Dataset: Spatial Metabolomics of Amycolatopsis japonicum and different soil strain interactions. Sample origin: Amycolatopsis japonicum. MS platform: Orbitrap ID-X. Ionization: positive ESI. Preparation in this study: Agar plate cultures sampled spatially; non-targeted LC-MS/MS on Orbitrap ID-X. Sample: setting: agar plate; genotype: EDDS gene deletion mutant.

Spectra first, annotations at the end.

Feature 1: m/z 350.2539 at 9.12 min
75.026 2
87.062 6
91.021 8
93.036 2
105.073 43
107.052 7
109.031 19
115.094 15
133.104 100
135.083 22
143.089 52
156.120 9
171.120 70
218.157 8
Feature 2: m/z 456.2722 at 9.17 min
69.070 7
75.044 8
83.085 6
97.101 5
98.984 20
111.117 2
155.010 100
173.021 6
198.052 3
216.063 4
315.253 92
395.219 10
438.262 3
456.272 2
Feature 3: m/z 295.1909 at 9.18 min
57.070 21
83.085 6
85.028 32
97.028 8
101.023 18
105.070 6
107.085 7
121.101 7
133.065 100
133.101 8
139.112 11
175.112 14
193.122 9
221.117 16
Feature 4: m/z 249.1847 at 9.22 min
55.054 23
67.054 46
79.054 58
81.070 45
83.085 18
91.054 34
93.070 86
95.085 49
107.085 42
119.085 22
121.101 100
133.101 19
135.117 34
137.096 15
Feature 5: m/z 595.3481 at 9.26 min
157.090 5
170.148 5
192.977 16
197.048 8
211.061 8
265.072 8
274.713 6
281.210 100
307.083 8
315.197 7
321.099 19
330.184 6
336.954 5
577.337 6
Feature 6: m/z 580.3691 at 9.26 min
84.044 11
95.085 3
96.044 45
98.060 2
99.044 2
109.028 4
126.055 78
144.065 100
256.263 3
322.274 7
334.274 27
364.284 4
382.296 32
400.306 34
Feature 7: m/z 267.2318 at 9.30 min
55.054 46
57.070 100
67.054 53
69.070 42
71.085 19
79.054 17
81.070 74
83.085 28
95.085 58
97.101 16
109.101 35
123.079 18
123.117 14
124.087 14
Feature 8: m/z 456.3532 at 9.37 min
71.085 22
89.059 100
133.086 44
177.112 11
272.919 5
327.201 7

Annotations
1 (350.2539): Unassigned.
2 (456.2722): The ion is C20H43NO8P+.
Peak assignments: 69.070 C5H9+; 75.044 C3H7O2+; 83.085 C6H11+; 97.101 C7H13+; 98.984 H4O4P+; 155.010 C3H8O5P+; 173.021 C3H10O6P+; 315.253 C18H35O4+ (C2H8NO4P lost); 395.219 C18H36O7P+ (C2H7NO lost); 456.272 C20H43NO8P+ precursor
3 (295.1909): The ion is C17H27O4+. Estimated probability 0.99.
Peak assignments: 57.070 C4H9+; 83.085 C6H11+; 85.028 C4H5O2+; 97.028 C5H5O2+ (C12H22O2 lost); 101.023 C4H5O3+ (C13H22O lost); 105.070 C8H9+ (C9H18O4 lost); 107.085 C8H11+ (C9H16O4 lost); 121.101 C9H13+ (C8H14O4 lost); 133.065 C9H9O+ (C8H18O3 lost); 133.101 C10H13+ (C7H14O4 lost); 139.112 C9H15O+ (C8H12O3 lost); 175.112 C12H15O+ (C5H12O3 lost); 193.122 C12H17O2+ (C5H10O2 lost); 221.117 C13H17O3+ (C4H10O lost)
4 (249.1847): The ion is C16H25O2+. Estimated probability 1.00.
Peak assignments: 55.054 C4H7+ (C12H18O2 lost); 67.054 C5H7+ (C11H18O2 lost); 79.054 C6H7+ (C10H18O2 lost); 81.070 C6H9+ (C10H16O2 lost); 83.085 C6H11+ (C10H14O2 lost); 91.054 C7H7+ (C9H18O2 lost); 93.070 C7H9+ (C9H16O2 lost); 95.085 C7H11+ (C9H14O2 lost); 107.085 C8H11+ (C8H14O2 lost); 119.085 C9H11+ (C7H14O2 lost); 121.101 C9H13+ (C7H12O2 lost); 133.101 C10H13+ (C6H12O2 lost); 135.117 C10H15+ (C6H10O2 lost); 137.096 C9H13O+ (C7H12O lost)
5 (595.3481): No confident match or formula.
6 (580.3691): Likely formula C28H53NO11 ([M+H]+, ion C28H54NO11+). Likely class: Organooxygen compounds.
Peak assignments: 84.044 C4H6NO+; 96.044 C5H6NO+; 126.055 C6H8NO2+; 144.065 C6H10NO3+; 322.274 C20H36NO2+; 382.296 C22H40NO4+ (C6H14O7 lost); 400.306 C22H42NO5+ (C6H12O6 lost)
Structure candidates for C28H53NO11 [M+H]+, most likely first: CCCCCCCCCCCCCCCC(=O)NC1C(OC2OC(CO)C(O)C(O)C2O)OC(CO)C(O)C1O (in silico): 0.09; CCCCCCCCCCCCCCCC(=O)NC1C(O)OC(CO)C(OC2OC(CO)C(O)C(O)C2O)C1O (in silico): 0.07; CCCCCCCCCCCCCCCC(=O)NC1C(OC2C(O)C(O)C(O)C(O)C2O)OC(CO)C(O)C1O (in silico): 0.03; not listed: 0.81
7 (267.2318): The ion is C17H31O2+.
Peak assignments: 55.054 C4H7+; 57.070 C4H9+; 67.054 C5H7+; 69.070 C5H9+ (C12H22O2 lost); 71.085 C5H11+ (C12H20O2 lost); 79.054 C6H7+ (C11H24O2 lost); 81.070 C6H9+ (C11H22O2 lost); 83.085 C6H11+ (C11H20O2 lost); 95.085 C7H11+ (C10H20O2 lost); 97.101 C7H13+ (C10H18O2 lost); 109.101 C8H13+ (C9H18O2 lost); 123.117 C9H15+ (C8H16O2 lost)
Structure candidates for C17H32O3 [M+H-H2O]+, most likely first: 10-oxoheptadecanoic acid, CCCCCCCC(=O)CCCCCCCCC(=O)O (in silico): 0.13; 13-oxoheptadecanoic acid, CCCCC(=O)CCCCCCCCCCCC(=O)O: 0.04; not listed: 0.83
8 (456.3532): Likely formula C22H46O8 ([M+NH4]+, ion C22H50NO8+). Likely class: Organooxygen compounds.
Peak assignments: 71.085 C5H11+; 89.059 C4H9O2+; 133.086 C6H13O3+; 177.112 C8H17O4+; 327.201 C14H31O8+ (C8H19N lost)
Structure candidates for C22H46O8 [M+NH4]+, most likely first: CCCCCCCCOCCOCCOCCOCCOCCOCCOCCO: 0.47; CCCCC(CC)COCCOCCOCCOCCOCCOCCOCCO: 0.09; not listed: 0.44
